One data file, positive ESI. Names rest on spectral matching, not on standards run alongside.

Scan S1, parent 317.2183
# dominant (30-100%)
317.2191 [precursor]
# intermediate (10-30%)
172.1081 [C7H14N3O2+]
# minor (0-10%)
111.0796 [C7H11O+], 130.0850, 189.1350 [C7H17N4O2+], 198.0877, 215.1150 [C8H15N4O3+], 231.1454 [C9H19N4O3+ (loss of C5H10O)], 282.1805 [C14H24N3O3+ (loss of H2O + NH3)], 299.2078 [C14H27N4O3+ (loss of H2O)]
-> Formula only (level 4): C14H28N4O4, [M+H]+. RT = 2.1 min

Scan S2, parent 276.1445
# dominant (30-100%)
111.0804 [C7H11O+], 148.0591 [C5H10NO4+], 258.1340 [C12H20NO5+ (loss of H2O)]
# intermediate (10-30%)
102.0549 [C4H8NO2+], 130.0497 [C5H8NO3+], 259.1376
# minor (0-10%)
112.0831, 212.1271 [C11H18NO3+ (loss of CH2O2 + H2O)], 241.1411, 276.1426 [precursor]
-> C12H22NO6+; most likely C12H21NO6 as [M+H]+. No structure assigned. RT = 2.3 min.
Structure candidates for C12H21NO6 [M+H]+, most likely first: CCCC(O)CCC(=O)NC(CCC(=O)O)C(=O)O (in silico) 0.08 | 2-(3-hydroxyheptanoylamino)pentanedioic acid, CCCCC(O)CC(=O)NC(CCC(=O)O)C(=O)O (in silico) 0.08 | none of these 0.84

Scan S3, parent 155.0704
# dominant (30-100%)
85.0650 [C5H9O+ (loss of C3H2O2)], 95.0493 [C6H7O+ (loss of C2H4O2)], 109.0642 [C7H9O+ (loss of CH2O2)], 127.0749 [C7H11O2+ (loss of CO)], 128.0778, 155.0704 [precursor]
# intermediate (10-30%)
84.9698, 99.0830, 110.0709, 137.0564
-> Composition C8H11O3+; not identified further. RT = 2.6 min

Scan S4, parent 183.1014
# dominant (30-100%)
165.0897 [C10H13O2+ (loss of H2O)], 183.1007 [precursor]
# intermediate (10-30%)
95.0877, 99.0443 [C5H7O2+ (loss of C5H8O)], 109.0644 [C7H9O+ (loss of C3H6O2)], 119.0835, 123.0782, 137.0981 [C9H13O+ (loss of CH2O2)], 147.0818 [C10H11O+ (loss of 2 H2O)], 155.1078 [C9H15O2+ (loss of CO)]
-> C10H15O3+; most likely C10H14O3 as [M+H]+. No structure assigned. RT = 2.0 min

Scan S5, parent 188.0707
# dominant (30-100%)
188.0709 [precursor]
# intermediate (10-30%)
118.0649 [C8H8N+ (loss of C3H2O2)], 144.0812 [C10H10N+ (loss of CO2)], 146.0599 [C9H8NO+ (loss of C2H2O)]
# minor (0-10%)
100.1086, 141.0840, 144.1013, 147.0630, 169.0878, 171.1059
-> Composition C11H10NO2+; not identified further. RT = 1.2 min

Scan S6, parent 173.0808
# dominant (30-100%)
127.0747 [C7H11O2+ (loss of CH2O2)], 155.0689 [C8H11O3+ (loss of H2O)], 173.0796 [precursor]
# intermediate (10-30%)
86.0752, 91.0556 [C7H7+ (loss of CH6O4)], 109.0592, 113.0591 [C6H9O2+ (loss of C2H4O2)], 128.0805, 154.0972, 156.0758
-> C8H13O4+; most likely C8H12O4 as [M+H]+. No structure assigned. RT = 2.5 min

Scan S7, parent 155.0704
# dominant (30-100%)
85.0644 [C5H9O+ (loss of C3H2O2)], 109.0655 [C7H9O+ (loss of CH2O2)], 127.0765 [C7H11O2+ (loss of CO)], 155.0708 [precursor]
# intermediate (10-30%)
86.0699, 86.0969, 95.0842, 137.0590 [C8H9O2+ (loss of H2O)], 145.0886
# minor (0-10%)
109.1008
-> Precursor ion composition C8H11O3+; no structure assigned. RT = 2.6 min

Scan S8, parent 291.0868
# dominant (30-100%)
123.0442 [C7H7O2+], 139.0386 [C7H7O3+], 291.0869 [precursor]
# intermediate (10-30%)
147.0425 [C9H7O2+], 165.0549 [C9H9O3+]
# minor (0-10%)
140.0449, 166.0574, 207.0641 [C11H11O4+ (loss of C4H4O2)], 208.0701, 276.0888
-> Formula C15H14O6, ion [M+H]+. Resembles epicatechin (c1(O)cc(O)c2c(c1)OC(c1ccc(O)c(O)c1)C(O)C2) but not peak for peak; possibly an isomer. Alternative with the same formula: 3`,4,4`,5,7-Pentahydroxyflavan (Oc1cc(O)c2c(c1)OC(c1ccc(O)c(O)c1)CC2O). RT = 2.1 min

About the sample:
Species: Homo sapiens
Acquired on: maXis
Preparation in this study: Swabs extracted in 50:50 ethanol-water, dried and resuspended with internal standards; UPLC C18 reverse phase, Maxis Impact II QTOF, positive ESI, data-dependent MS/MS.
Material: skin swab, armpit
Clinical group: healthy
Time: Week 8
Method: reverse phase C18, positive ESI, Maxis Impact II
Study: Lululemon clothes study
